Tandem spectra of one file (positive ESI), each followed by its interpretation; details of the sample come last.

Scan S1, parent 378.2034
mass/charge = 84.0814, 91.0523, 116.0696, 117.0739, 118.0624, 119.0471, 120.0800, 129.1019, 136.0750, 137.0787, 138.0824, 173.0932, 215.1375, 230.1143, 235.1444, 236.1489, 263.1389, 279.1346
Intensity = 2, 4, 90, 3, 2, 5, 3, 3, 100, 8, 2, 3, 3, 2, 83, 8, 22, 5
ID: Composition C19H28N3O5+; not identified further. Class: Carboxylic acids and derivatives. tR 1.4 min.
Peaks: m/z 116.0696 C5H10NO2+; m/z 136.0750 C8H10NO+; m/z 235.1444 C13H19N2O2+ loss of C6H9NO3; m/z 263.1389 C14H19N2O3+ loss of C5H9NO2; m/z 279.1346 C14H19N2O4+ loss of C5H9NO

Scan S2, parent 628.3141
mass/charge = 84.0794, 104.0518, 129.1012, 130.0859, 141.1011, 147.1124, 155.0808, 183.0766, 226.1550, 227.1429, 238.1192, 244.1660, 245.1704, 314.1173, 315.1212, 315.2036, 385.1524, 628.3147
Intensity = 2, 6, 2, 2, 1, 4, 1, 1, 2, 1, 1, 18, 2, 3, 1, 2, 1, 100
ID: Ion C27H46N7O8S+, likely [M+H]+ of C27H45N7O8S; structure open. tR 1.4 min.
Structure candidates for C27H45N7O8S [M+H]+, most likely first: CSCCC(NC(=O)C(C)NC(=O)C1CCC(=O)N1)C(=O)NC(C)C(=O)N1CCCC1C(=O)NC(CCCCN)C(=O)O (in silico) (0.20); something else (0.80)
Peaks: m/z 84.0794 C5H10N+; m/z 104.0518 C4H10NS+; m/z 129.1012 C6H13N2O+; m/z 130.0859 C6H12NO2+; m/z 147.1124 C6H15N2O2+; m/z 155.0808 C7H11N2O2+; m/z 226.1550 C11H20N3O2+; m/z 244.1660 C11H22N3O3+; m/z 628.3147 precursor

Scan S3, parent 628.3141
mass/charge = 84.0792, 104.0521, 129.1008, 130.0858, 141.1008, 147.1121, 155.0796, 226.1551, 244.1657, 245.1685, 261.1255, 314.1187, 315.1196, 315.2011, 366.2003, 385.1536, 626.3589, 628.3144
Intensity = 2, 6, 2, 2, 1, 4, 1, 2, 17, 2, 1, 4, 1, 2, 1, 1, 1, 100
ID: Ion C27H46N7O8S+, likely [M+H]+ of C27H45N7O8S; structure open. Class: Polypeptides. tR 1.4 min.
Structure candidates for C27H45N7O8S [M+H]+, most likely first: CSCCC(NC(=O)C(C)NC(=O)C1CCC(=O)N1)C(=O)NC(C)C(=O)N1CCCC1C(=O)NC(CCCCN)C(=O)O (in silico) (0.20); something else (0.80)
Peaks: m/z 84.0792 C5H10N+; m/z 104.0521 C4H10NS+; m/z 130.0858 C6H12NO2+; m/z 147.1121 C6H15N2O2+; m/z 226.1551 C11H20N3O2+; m/z 244.1657 C11H22N3O3+; m/z 385.1536 C16H25N4O5S+; m/z 628.3144 precursor

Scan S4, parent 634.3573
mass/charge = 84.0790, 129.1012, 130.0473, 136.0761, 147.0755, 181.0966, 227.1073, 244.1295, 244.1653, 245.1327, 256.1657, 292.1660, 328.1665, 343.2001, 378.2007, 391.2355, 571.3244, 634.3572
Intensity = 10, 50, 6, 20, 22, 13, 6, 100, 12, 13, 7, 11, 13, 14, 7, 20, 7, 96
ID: Ion C30H48N7O8+, likely [M+H]+ of C30H47N7O8; structure open. Class: Carboxylic acids and derivatives. tR 1.5 min.
Structure candidates for C30H47N7O8 [M+H]+, most likely first: CC(C)C(NC(=O)C(CCCCN)NC(=O)C(N)Cc1ccc(O)cc1)C(=O)N1CCCC1C(=O)NC(CCC(N)=O)C(=O)O (in silico) (0.21); CC(C)C(NC(=O)C(Cc1ccc(O)cc1)NC(=O)C(N)CCCCN)C(=O)N1CCCC1C(=O)NC(CCC(N)=O)C(=O)O (in silico) (0.04); something else (0.75)
Peaks: m/z 84.0790 C5H10N+; m/z 129.1012 C6H13N2O+; m/z 136.0761 C8H10NO+; m/z 147.0755 C5H11N2O3+; m/z 181.0966 C9H13N2O2+; m/z 244.1653 C11H22N3O3+; m/z 256.1657 C12H22N3O3+; m/z 571.3244 C29H43N6O6+ loss of CH5NO2; m/z 634.3572 precursor

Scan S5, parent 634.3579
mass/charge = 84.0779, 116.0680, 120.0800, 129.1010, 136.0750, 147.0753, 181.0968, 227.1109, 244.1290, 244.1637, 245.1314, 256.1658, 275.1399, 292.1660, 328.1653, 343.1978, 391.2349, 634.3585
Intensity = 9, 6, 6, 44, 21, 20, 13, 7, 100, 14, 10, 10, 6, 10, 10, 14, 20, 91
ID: Ion C30H48N7O8+, likely [M+H]+ of C30H47N7O8; structure open. Class: Carboxylic acids and derivatives. tR 1.5 min.
Structure candidates for C30H47N7O8 [M+H]+, most likely first: CC(C)C(NC(=O)C(CCCCN)NC(=O)C(N)Cc1ccc(O)cc1)C(=O)N1CCCC1C(=O)NC(CCC(N)=O)C(=O)O (in silico) (0.21); CC(C)C(NC(=O)C(Cc1ccc(O)cc1)NC(=O)C(N)CCCCN)C(=O)N1CCCC1C(=O)NC(CCC(N)=O)C(=O)O (in silico) (0.04); something else (0.75)
Peaks: m/z 120.0800 C8H10N+; m/z 129.1010 C6H13N2O+; m/z 136.0750 C8H10NO+; m/z 147.0753 C5H11N2O3+; m/z 181.0968 C9H13N2O2+; m/z 244.1637 C11H22N3O3+; m/z 256.1658 C12H22N3O3+; m/z 328.1653 C18H22N3O3+; m/z 634.3585 precursor

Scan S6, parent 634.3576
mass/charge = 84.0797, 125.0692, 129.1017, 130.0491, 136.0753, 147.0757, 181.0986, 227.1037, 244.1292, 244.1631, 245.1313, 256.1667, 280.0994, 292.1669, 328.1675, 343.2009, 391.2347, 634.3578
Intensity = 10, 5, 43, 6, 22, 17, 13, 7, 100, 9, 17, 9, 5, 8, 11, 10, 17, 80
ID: Ion C30H48N7O8+, likely [M+H]+ of C30H47N7O8; structure open. tR 1.5 min.
Structure candidates for C30H47N7O8 [M+H]+, most likely first: CC(C)C(NC(=O)C(CCCCN)NC(=O)C(N)Cc1ccc(O)cc1)C(=O)N1CCCC1C(=O)NC(CCC(N)=O)C(=O)O (in silico) (0.21); CC(C)C(NC(=O)C(Cc1ccc(O)cc1)NC(=O)C(N)CCCCN)C(=O)N1CCCC1C(=O)NC(CCC(N)=O)C(=O)O (in silico) (0.04); something else (0.75)
Peaks: m/z 84.0797 C5H10N+; m/z 129.1017 C6H13N2O+; m/z 130.0491 C5H8NO3+; m/z 136.0753 C8H10NO+; m/z 147.0757 C5H11N2O3+; m/z 181.0986 C9H13N2O2+; m/z 343.2009 C20H27N2O3+; m/z 634.3578 precursor

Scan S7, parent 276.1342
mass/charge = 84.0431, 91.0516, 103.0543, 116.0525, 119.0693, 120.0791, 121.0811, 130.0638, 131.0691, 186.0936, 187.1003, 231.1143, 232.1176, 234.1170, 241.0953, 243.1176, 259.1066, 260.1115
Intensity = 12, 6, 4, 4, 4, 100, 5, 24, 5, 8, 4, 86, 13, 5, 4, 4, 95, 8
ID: Composition C14H18N3O3+; not identified further. tR 1.6 min.
Structure candidates for C14H17N3O3 [M+H]+, most likely first: Cyclo(S-Phe-S-Gln), NC(=O)CCC1NC(=O)C(Cc2ccccc2)NC1=O (0.30); something else (0.70)
Peaks: m/z 84.0431 C4H6NO+ loss of C10H12N2O2; m/z 91.0516 C2H7N2O2+ loss of C12H11NO; m/z 120.0791 C8H10N+ loss of C6H8N2O3; m/z 130.0638 C9H8N+ loss of C5H10N2O3; m/z 231.1143 C13H15N2O2+ loss of CH3NO; m/z 259.1066 C14H15N2O3+ loss of NH3

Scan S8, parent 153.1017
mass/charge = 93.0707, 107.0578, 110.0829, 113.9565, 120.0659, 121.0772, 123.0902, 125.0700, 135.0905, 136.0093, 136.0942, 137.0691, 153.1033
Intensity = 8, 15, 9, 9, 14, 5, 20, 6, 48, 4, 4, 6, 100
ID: Ion C8H13N2O+, likely [M+H]+ of C8H12N2O; structure open. tR 1.6 min.
Structure candidates for C8H12N2O [M+H]+, most likely first: 2-(3,6-dimethylpyrazin-2-yl)ethanol, Cc1cnc(C)c(CCO)n1 (0.30); 2-(5,6-dimethylpyrazin-2-yl)ethanol, Cc1ncc(CCO)nc1C (0.07); Cc1cnc(CCO)c(C)n1 (in silico) (0.06); something else (0.57)
Peaks: m/z 93.0707 C7H9+ loss of CH4N2O; m/z 121.0772 C7H9N2+ loss of CH4O; m/z 123.0902 C7H11N2+ loss of CH2O; m/z 125.0700 C6H9N2O+ loss of C2H4; m/z 135.0905 C8H11N2+ loss of H2O; m/z 137.0691 C7H9N2O+ loss of CH4; m/z 153.1033 precursor

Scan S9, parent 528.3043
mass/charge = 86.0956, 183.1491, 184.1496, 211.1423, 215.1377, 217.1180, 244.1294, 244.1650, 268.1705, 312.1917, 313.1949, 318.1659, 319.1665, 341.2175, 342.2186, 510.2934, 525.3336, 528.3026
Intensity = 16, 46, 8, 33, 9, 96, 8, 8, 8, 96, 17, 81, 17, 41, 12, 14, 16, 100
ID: Ion C24H42N5O8+, likely [M+H]+ of C24H41N5O8; structure open. tR 1.7 min.
Structure candidates for C24H41N5O8 [M+H]+, most likely first: CCC(C)C(NC(=O)C1CCCN1)C(=O)NC(C(=O)N1CCCC1C(=O)NC(C(=O)O)C(C)O)C(C)O (in silico) (0.08); CC(C)CC(NC(=O)C1CCCN1)C(=O)NC(C(=O)N1CCCC1C(=O)NC(C(=O)O)C(C)O)C(C)O (in silico) (0.05); something else (0.87)
Peaks: m/z 86.0956 C5H12N+; m/z 183.1491 C10H19N2O+; m/z 215.1377 C10H19N2O3+; m/z 217.1180 C9H17N2O4+; m/z 244.1294 C10H18N3O4+; m/z 244.1650 C11H22N3O3+; m/z 268.1705 C18H22NO+; m/z 312.1917 C15H26N3O4+; m/z 510.2934 C24H40N5O7+ loss of H2O; m/z 528.3026 precursor

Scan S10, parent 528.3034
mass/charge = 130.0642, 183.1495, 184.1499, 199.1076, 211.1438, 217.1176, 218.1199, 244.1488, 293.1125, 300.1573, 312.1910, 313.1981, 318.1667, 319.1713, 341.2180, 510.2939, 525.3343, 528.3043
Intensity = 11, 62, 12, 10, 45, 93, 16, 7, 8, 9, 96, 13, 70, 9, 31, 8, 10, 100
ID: Ion C24H42N5O8+, likely [M+H]+ of C24H41N5O8; structure open. tR 1.7 min.
Structure candidates for C24H41N5O8 [M+H]+, most likely first: CCC(C)C(NC(=O)C1CCCN1)C(=O)NC(C(=O)N1CCCC1C(=O)NC(C(=O)O)C(C)O)C(C)O (in silico) (0.08); CC(C)CC(NC(=O)C1CCCN1)C(=O)NC(C(=O)N1CCCC1C(=O)NC(C(=O)O)C(C)O)C(C)O (in silico) (0.05); something else (0.87)
Peaks: m/z 130.0642 C9H8N+; m/z 183.1495 C10H19N2O+; m/z 199.1076 C9H15N2O3+; m/z 211.1438 C11H19N2O2+; m/z 217.1176 C9H17N2O4+; m/z 293.1125 C14H17N2O5+; m/z 300.1573 C13H22N3O5+; m/z 312.1910 C15H26N3O4+; m/z 510.2939 C24H40N5O7+ loss of H2O; m/z 528.3043 precursor

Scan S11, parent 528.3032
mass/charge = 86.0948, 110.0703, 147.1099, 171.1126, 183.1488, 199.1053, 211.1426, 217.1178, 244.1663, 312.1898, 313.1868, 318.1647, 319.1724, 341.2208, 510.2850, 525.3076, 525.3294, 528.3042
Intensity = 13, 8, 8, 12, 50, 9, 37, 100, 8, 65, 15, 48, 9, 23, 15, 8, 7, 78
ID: Ion C24H42N5O8+, likely [M+H]+ of C24H41N5O8; structure open. tR 1.7 min.
Structure candidates for C24H41N5O8 [M+H]+, most likely first: CC(C)CC(NC(=O)C1CCCN1)C(=O)NC(C(=O)N1CCCC1C(=O)NC(C(=O)O)C(C)O)C(C)O (in silico) (0.13); CCC(C)C(NC(=O)C1CCCN1)C(=O)NC(C(=O)N1CCCC1C(=O)NC(C(=O)O)C(C)O)C(C)O (in silico) (0.05); something else (0.82)
Peaks: m/z 86.0948 C5H12N+; m/z 110.0703 C5H8N3+; m/z 171.1126 C8H15N2O2+; m/z 183.1488 C10H19N2O+; m/z 211.1426 C11H19N2O2+; m/z 217.1178 C9H17N2O4+; m/z 244.1663 C11H22N3O3+; m/z 318.1647 C13H24N3O6+; m/z 528.3042 precursor

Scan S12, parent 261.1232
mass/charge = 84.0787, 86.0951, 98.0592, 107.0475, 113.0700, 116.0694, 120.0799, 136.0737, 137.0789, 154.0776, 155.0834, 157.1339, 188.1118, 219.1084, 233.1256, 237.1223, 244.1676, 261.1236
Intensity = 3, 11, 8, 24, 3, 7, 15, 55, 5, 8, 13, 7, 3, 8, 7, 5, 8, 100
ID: Composition C14H17N2O3+; not identified further. Class: Carboxylic acids and derivatives. tR 1.7 min.
Peaks: m/z 86.0951 C5H12N+ loss of C9H5NO3; m/z 98.0592 C5H8NO+ loss of C9H9NO2; m/z 107.0475 C7H7O+ loss of C7H10N2O2; m/z 113.0700 C5H9N2O+ loss of C9H8O2; m/z 116.0694 C5H10NO2+ loss of C9H7NO; m/z 120.0799 C8H10N+ loss of C6H7NO3; m/z 136.0737 C8H10NO+ loss of C6H7NO2; m/z 233.1256 C13H17N2O2+ loss of CO; m/z 261.1236 precursor

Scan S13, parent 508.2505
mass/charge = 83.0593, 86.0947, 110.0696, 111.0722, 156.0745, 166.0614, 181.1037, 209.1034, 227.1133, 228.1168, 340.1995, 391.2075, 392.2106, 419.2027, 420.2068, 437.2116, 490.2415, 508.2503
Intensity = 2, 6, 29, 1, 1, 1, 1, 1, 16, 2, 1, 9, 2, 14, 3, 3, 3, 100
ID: Ion C22H34N7O7+, likely [M+H]+ of C22H33N7O7; structure open. Class: Polypeptides. tR 1.9 min.
Structure candidates for C22H33N7O7 [M+H]+, most likely first: CCC(C)C(NC(=O)CNC(=O)C1CCC(=O)N1)C(=O)NC(Cc1cnc[nH]1)C(=O)NC(C)C(=O)O (in silico) (0.21); something else (0.79)
Peaks: m/z 83.0593 C4H7N2+; m/z 86.0947 C5H12N+; m/z 110.0696 C5H8N3+; m/z 391.2075 C18H27N6O4+ loss of C4H7NO3; m/z 419.2027 C19H27N6O5+ loss of C3H7NO2; m/z 437.2116 C19H29N6O6+ loss of C3H5NO; m/z 490.2415 C22H32N7O6+ loss of H2O; m/z 508.2503 precursor

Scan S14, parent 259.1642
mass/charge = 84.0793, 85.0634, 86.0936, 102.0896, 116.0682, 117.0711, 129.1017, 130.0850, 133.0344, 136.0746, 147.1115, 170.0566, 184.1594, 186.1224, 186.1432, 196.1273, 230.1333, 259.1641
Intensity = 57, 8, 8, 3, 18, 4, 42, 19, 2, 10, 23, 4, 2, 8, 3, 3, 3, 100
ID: Ion C12H23N2O4+, likely [M+H]+ of C12H22N2O4; structure open. Class: Carboxylic acids and derivatives. tR 2.0 min.
Peaks: m/z 84.0793 C5H10N+ loss of C7H13NO4; m/z 85.0634 C5H9O+ loss of C7H14N2O3; m/z 102.0896 C5H12NO+ loss of C7H11NO3; m/z 129.1017 C6H13N2O+ loss of C6H10O3; m/z 130.0850 C6H12NO2+ loss of C6H11NO2; m/z 136.0746 C8H10NO+ loss of C4H13NO3; m/z 147.1115 C6H15N2O2+ loss of C6H8O2; m/z 259.1641 precursor

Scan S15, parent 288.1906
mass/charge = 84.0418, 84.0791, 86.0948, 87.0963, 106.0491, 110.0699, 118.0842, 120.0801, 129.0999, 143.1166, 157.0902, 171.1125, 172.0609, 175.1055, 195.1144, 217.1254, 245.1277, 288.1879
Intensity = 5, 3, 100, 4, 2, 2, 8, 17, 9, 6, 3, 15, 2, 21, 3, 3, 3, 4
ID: Ion C13H26N3O4+, likely [M+H]+ of C13H25N3O4; structure open. tR 2.0 min.
Structure candidates for C13H25N3O4 [M+H]+, most likely first: Leu-Gly-Val, CC(C)CC(N)C(=O)NCC(=O)NC(C(=O)O)C(C)C (0.28); Ile-Gly-Val, CCC(C)C(N)C(=O)NCC(=O)NC(C(=O)O)C(C)C (0.17); something else (0.55)
Peaks: m/z 86.0948 C5H12N+; m/z 120.0801 C8H10N+ loss of C5H16N2O4; m/z 143.1166 C7H15N2O+ loss of C6H11NO3; m/z 171.1125 C8H15N2O2+ loss of C5H11NO2; m/z 175.1055 C7H15N2O3+ loss of C6H11NO; m/z 288.1879 precursor

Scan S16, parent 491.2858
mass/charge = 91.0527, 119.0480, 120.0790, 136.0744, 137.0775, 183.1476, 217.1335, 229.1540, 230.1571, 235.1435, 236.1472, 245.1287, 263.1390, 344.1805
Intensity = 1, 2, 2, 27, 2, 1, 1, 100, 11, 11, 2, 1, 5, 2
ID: Composition C25H39N4O6+; not identified further. tR 2.5 min.
Peaks: m/z 136.0744 C8H10NO+; m/z 229.1540 C11H21N2O3+; m/z 235.1435 C13H19N2O2+; m/z 263.1390 C14H19N2O3+

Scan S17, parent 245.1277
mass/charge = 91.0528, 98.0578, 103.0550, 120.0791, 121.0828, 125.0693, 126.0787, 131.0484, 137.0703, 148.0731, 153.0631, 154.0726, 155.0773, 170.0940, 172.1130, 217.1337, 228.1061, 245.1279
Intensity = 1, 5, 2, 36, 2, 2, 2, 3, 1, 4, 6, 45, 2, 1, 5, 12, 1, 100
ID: Composition C14H17N2O2+; not identified further. tR 2.5 min.
Peaks: m/z 120.0791 C8H10N+ loss of C6H7NO2; m/z 125.0693 C6H9N2O+ loss of C8H8O; m/z 131.0484 C9H7O+ loss of C5H10N2O; m/z 172.1130 C12H14N+ loss of C2H3NO2; m/z 217.1337 C13H17N2O+ loss of CO; m/z 245.1279 precursor

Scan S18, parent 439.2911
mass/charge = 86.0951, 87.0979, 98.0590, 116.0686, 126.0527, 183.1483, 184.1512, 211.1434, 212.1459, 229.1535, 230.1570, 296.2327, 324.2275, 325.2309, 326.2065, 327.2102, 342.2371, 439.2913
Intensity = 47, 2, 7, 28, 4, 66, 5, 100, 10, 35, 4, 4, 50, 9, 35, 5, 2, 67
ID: Ion C22H39N4O5+, likely [M+H]+ of C22H38N4O5; structure open. tR 2.6 min.
Structure candidates for C22H38N4O5 [M+H]+, most likely first: CC(C)CC(N)C(=O)N1CCCC1C(=O)NC(CC(C)C)C(=O)N1CCCC1C(=O)O (in silico) (0.07); CCC(C)C(N)C(=O)N1CCCC1C(=O)NC(CC(C)C)C(=O)N1CCCC1C(=O)O (in silico) (0.04); CCC(C)C(NC(=O)C1CCCN1C(=O)C(N)CC(C)C)C(=O)N1CCCC1C(=O)O (in silico) (0.03); something else (0.86)
Peaks: m/z 86.0951 C5H12N+; m/z 98.0590 C5H8NO+; m/z 183.1483 C10H19N2O+; m/z 211.1434 C11H19N2O2+; m/z 229.1535 C11H21N2O3+; m/z 296.2327 C16H30N3O2+ loss of C6H9NO3; m/z 324.2275 C17H30N3O3+ loss of C5H9NO2; m/z 326.2065 C16H28N3O4+ loss of C6H11NO; m/z 439.2913 precursor

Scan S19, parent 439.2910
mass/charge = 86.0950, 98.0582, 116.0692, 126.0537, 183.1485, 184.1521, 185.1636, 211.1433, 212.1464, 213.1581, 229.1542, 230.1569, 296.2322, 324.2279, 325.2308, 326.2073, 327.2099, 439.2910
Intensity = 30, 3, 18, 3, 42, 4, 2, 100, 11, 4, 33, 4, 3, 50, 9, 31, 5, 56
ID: Ion C22H39N4O5+, likely [M+H]+ of C22H38N4O5; structure open. tR 2.6 min.
Structure candidates for C22H38N4O5 [M+H]+, most likely first: CC(C)CC(N)C(=O)N1CCCC1C(=O)NC(CC(C)C)C(=O)N1CCCC1C(=O)O (in silico) (0.07); CCC(C)C(N)C(=O)N1CCCC1C(=O)NC(CC(C)C)C(=O)N1CCCC1C(=O)O (in silico) (0.04); CCC(C)C(NC(=O)C1CCCN1C(=O)C(N)CC(C)C)C(=O)N1CCCC1C(=O)O (in silico) (0.03); something else (0.86)
Peaks: m/z 86.0950 C5H12N+; m/z 183.1485 C10H19N2O+; m/z 211.1433 C11H19N2O2+; m/z 213.1581 C11H21N2O2+; m/z 229.1542 C11H21N2O3+; m/z 324.2279 C17H30N3O3+ loss of C5H9NO2; m/z 439.2910 precursor

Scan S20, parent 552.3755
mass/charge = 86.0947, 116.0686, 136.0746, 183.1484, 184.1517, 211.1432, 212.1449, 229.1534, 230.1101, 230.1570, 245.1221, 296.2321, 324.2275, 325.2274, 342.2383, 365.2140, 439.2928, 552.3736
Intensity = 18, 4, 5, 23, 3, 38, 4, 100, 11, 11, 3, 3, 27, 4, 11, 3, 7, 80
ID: Ion C28H50N5O6+, likely [M+H]+ of C28H49N5O6; structure open. tR 2.8 min.
Structure candidates for C28H49N5O6 [M+H]+, most likely first: CC(C)CC(N)C(=O)N1CCCC1C(=O)NC(CC(C)C)C(=O)N1CCCC1C(=O)NC(CC(C)C)C(=O)O (0.33); CCC(C)C(N)C(=O)N1CCCC1C(=O)NC(C(=O)N1CCCC1C(=O)NC(C(=O)O)C(C)CC)C(C)CC (in silico) (0.10); something else (0.57)
Peaks: m/z 86.0947 C5H12N+; m/z 136.0746 C8H10NO+; m/z 183.1484 C10H19N2O+; m/z 211.1432 C11H19N2O2+; m/z 229.1534 C11H21N2O3+; m/z 324.2275 C17H30N3O3+; m/z 552.3736 precursor

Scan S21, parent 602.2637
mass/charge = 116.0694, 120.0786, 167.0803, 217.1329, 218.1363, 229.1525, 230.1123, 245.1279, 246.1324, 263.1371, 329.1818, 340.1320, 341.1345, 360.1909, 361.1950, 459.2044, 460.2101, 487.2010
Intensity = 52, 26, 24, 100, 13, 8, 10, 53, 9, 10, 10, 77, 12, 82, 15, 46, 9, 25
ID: Ion C29H40N5O7S+, likely [M+H]+ of C29H39N5O7S; structure open. tR 2.8 min.
Structure candidates for C29H39N5O7S [M+H]+, most likely first: CSCCC(NC(=O)C1CCC(=O)N1)C(=O)N1CCCC1C(=O)NC(Cc1ccccc1)C(=O)N1CCCC1C(=O)O (in silico) (0.22); something else (0.78)
Peaks: m/z 116.0694 C5H10NO2+; m/z 167.0803 C8H11N2O2+; m/z 217.1329 C13H17N2O+; m/z 230.1123 C9H16N3O4+; m/z 245.1279 C14H17N2O2+; m/z 340.1320 C15H22N3O4S+

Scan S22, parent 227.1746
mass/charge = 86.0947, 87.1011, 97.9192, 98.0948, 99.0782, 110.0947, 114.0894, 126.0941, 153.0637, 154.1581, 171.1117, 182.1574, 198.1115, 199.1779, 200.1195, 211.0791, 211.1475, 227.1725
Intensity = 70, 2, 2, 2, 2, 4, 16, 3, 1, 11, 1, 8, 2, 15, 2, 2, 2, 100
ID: Ion C12H23N2O2+, likely [M+H]+ of C12H22N2O2; structure open. Class: Carboxylic acids and derivatives. tR 2.8 min.
Structure candidates for C12H22N2O2 [M+H]+, most likely first: Cyclo(L-leucyl-leucyl), CC(C)CC1NC(=O)C(CC(C)C)NC1=O (0.51); Cyclo-(Leu-Ile), CCC(C)C1N=C(O)C(CC(C)C)N=C1O (0.04); something else (0.45)
Peaks: m/z 86.0947 C5H12N+ loss of C7H11NO2; m/z 110.0947 C7H12N+ loss of C5H11NO2; m/z 114.0894 C6H12NO+ loss of C6H11NO; m/z 154.1581 C10H20N+ loss of C2H3NO2; m/z 199.1779 C11H23N2O+ loss of CO; m/z 227.1725 precursor

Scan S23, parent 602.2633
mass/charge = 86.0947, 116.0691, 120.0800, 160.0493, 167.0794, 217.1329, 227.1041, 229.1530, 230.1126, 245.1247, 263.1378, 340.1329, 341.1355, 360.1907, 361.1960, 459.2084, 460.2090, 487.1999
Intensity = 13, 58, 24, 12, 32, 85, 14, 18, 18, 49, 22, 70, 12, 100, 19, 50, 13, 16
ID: Ion C29H40N5O7S+, likely [M+H]+ of C29H39N5O7S; structure open. tR 2.8 min.
Structure candidates for C29H39N5O7S [M+H]+, most likely first: CSCCC(NC(=O)C1CCC(=O)N1)C(=O)N1CCCC1C(=O)NC(Cc1ccccc1)C(=O)N1CCCC1C(=O)O (in silico) (0.21); something else (0.79)
Peaks: m/z 86.0947 C5H12N+; m/z 120.0800 C8H10N+; m/z 160.0493 C8H6N3O+; m/z 217.1329 C13H17N2O+; m/z 229.1530 C11H21N2O3+; m/z 230.1126 C9H16N3O4+; m/z 245.1247 C9H17N4O4+; m/z 263.1378 C14H19N2O3+

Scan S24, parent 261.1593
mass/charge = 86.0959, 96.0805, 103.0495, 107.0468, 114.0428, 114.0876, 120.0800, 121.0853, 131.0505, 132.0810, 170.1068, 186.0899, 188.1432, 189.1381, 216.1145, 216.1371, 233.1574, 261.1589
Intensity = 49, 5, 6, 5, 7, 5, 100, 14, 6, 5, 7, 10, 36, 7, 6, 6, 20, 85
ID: Tentative composition C15H21N2O2+. Class: Carboxylic acids and derivatives. tR 2.9 min.
Peaks: m/z 86.0959 C5H12N+ loss of C10H9NO2; m/z 96.0805 C6H10N+ loss of C9H11NO2; m/z 103.0495 C3H7N2O2+ loss of C12H14; m/z 120.0800 C8H10N+ loss of C7H11NO2; m/z 132.0810 C9H10N+ loss of C6H11NO2; m/z 186.0899 C12H12NO+ loss of C3H9NO; m/z 188.1432 C13H18N+ loss of C2H3NO2; m/z 189.1381 C12H17N2+ loss of C3H4O2; m/z 216.1371 C14H18NO+ loss of CH3NO; m/z 261.1589 precursor

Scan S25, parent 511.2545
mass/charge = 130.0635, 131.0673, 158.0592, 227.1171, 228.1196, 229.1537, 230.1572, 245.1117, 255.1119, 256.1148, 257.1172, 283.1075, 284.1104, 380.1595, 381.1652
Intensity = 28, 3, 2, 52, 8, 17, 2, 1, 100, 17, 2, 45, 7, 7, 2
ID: Ion C27H35N4O6+, likely [M+H]+ of C27H34N4O6; structure open. tR 3.0 min.
Peaks: m/z 130.0635 C9H8N+; m/z 227.1171 C14H15N2O+; m/z 229.1537 C11H21N2O3+; m/z 255.1119 C15H15N2O2+; m/z 283.1075 C16H15N2O3+; m/z 380.1595 C21H22N3O4+ loss of C6H13NO2

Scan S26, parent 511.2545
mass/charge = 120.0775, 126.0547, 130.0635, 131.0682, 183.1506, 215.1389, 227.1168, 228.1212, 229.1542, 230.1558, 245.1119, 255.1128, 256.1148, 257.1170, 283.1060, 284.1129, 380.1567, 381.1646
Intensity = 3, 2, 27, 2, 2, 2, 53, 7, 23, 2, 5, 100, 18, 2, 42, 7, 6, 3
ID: Ion C27H35N4O6+, likely [M+H]+ of C27H34N4O6; structure open. tR 3.0 min.
Peaks: m/z 130.0635 C9H8N+; m/z 227.1168 C14H15N2O+; m/z 229.1542 C11H21N2O3+; m/z 245.1119 C10H17N2O5+; m/z 255.1128 C15H15N2O2+; m/z 284.1129 C13H18NO6+; m/z 380.1567 C21H22N3O4+ loss of C6H13NO2

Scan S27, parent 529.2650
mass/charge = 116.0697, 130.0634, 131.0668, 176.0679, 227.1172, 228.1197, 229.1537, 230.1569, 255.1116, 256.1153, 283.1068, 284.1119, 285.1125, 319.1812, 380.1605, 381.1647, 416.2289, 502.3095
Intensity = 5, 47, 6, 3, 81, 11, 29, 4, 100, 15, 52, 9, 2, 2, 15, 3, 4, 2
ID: Composition C27H37N4O7+; not identified further. This ion alone may not settle the call. tR 3.0 min.
Peaks: m/z 116.0697 C5H10NO2+; m/z 130.0634 C9H8N+; m/z 227.1172 C14H15N2O+; m/z 229.1537 C11H21N2O3+; m/z 255.1116 C15H15N2O2+; m/z 283.1068 C16H15N2O3+

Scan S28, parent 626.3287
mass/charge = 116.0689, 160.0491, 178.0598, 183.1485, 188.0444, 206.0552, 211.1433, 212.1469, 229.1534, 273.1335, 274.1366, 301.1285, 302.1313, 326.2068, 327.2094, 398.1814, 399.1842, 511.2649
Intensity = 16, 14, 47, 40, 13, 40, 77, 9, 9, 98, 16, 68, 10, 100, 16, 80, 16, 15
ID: Ion C31H44N7O7+, likely [M+H]+ of C31H43N7O7; structure open. tR 3.2 min.
Peaks: m/z 160.0491 C8H6N3O+; m/z 178.0598 C8H8N3O2+; m/z 183.1485 C10H19N2O+; m/z 188.0444 C9H6N3O2+; m/z 206.0552 C9H8N3O3+; m/z 211.1433 C11H19N2O2+; m/z 229.1534 C11H21N2O3+

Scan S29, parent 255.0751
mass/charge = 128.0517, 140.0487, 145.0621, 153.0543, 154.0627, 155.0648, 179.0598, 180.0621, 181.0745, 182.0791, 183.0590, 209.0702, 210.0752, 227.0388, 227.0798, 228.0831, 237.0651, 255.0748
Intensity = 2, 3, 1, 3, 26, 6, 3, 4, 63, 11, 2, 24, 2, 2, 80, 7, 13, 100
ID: Level 3: related to the [M+H]+ ion of 11-Hydroxycanthin-6-one, O=c1cccc2c1c1cc[nH]c3ccc(=O)n2c31, with +H2O (+18.0106 Da). Ion formula C14H11N2O3+. The scaffold is a hypothesis. tR 3.2 min.
Peaks: m/z 140.0487 C10H6N+ loss of C4H5NO3; m/z 179.0598 C12H7N2+ loss of C2H4O3; m/z 181.0745 C12H9N2+ loss of C2H2O3; m/z 209.0702 C13H9N2O+ loss of CH2O2; m/z 227.0798 C13H11N2O2+ loss of CO; m/z 237.0651 C14H9N2O2+ loss of H2O; m/z 255.0748 precursor

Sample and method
Study organism: Escherichia coli
MS platform: maXis 4G
Medium: tryptic soy broth
Extract: solid-phase extraction, methanol eluate
Material: culture supernatant
Project: AMG Bloom Attack
Keywords: bacteria, cultures, bloom
